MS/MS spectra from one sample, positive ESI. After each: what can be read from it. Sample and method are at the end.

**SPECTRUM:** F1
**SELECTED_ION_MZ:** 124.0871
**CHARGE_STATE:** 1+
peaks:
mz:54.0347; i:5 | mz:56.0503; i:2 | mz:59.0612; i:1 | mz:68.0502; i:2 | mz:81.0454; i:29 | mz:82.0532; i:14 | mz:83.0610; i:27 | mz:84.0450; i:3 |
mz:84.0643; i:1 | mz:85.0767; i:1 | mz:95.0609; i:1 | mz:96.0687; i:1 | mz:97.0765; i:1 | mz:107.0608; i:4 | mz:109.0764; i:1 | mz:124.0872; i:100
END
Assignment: Ion formula C6H10N3+; adduct and structure open. Retention time: 7.6 min.

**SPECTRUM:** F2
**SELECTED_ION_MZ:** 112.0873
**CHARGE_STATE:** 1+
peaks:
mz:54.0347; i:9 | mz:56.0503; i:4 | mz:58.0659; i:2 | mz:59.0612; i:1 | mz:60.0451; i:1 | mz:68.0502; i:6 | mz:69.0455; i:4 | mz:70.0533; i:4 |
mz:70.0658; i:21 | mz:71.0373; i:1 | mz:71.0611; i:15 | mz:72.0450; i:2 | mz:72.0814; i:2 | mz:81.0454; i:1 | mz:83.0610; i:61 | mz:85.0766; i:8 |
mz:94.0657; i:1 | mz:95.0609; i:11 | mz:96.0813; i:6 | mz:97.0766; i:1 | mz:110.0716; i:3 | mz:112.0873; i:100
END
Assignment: Likely formula C5H9N3 ([M+H]+, ion C5H10N3+). Retention time: 7.6 min.

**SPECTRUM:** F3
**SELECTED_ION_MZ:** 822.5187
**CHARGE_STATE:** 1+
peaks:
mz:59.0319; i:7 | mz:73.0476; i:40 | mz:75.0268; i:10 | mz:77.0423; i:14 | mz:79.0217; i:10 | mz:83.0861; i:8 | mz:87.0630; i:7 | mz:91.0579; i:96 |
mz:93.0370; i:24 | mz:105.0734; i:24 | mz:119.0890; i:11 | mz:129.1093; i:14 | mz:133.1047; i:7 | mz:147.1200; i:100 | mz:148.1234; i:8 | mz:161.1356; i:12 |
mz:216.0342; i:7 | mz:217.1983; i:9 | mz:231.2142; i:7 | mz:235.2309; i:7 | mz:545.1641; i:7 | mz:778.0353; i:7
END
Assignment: No confident match or formula. Retention time: 7.6 min.

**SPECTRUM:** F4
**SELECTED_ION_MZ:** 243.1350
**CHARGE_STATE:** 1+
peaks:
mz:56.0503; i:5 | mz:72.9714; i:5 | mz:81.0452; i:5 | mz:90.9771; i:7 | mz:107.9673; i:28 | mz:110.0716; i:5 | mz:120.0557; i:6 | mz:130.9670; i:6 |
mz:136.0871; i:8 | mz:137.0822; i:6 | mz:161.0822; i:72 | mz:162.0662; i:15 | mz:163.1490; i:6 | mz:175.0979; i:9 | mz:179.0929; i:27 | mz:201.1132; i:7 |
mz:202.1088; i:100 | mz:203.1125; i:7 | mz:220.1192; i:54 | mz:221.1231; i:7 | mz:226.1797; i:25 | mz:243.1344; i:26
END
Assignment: Ion formula C12H15N6+; adduct and structure open. This ion alone may not settle the call. Retention time: 7.5 min.

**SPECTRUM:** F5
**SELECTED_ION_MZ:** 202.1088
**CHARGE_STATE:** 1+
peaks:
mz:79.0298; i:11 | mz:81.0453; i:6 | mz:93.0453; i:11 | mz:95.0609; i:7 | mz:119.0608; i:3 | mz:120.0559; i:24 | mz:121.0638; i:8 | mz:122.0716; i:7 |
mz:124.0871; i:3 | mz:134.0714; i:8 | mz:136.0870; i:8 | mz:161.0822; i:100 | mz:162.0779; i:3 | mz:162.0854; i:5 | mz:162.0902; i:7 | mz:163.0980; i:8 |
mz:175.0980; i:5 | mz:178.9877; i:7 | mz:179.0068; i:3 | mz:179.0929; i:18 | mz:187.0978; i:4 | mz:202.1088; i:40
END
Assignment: Ion formula C10H12N5+; adduct and structure open. Retention time: 7.6 min.

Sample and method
MS platform: Q Exactive
Study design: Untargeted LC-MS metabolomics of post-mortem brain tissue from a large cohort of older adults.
Sample metadata: run type: blank
Project: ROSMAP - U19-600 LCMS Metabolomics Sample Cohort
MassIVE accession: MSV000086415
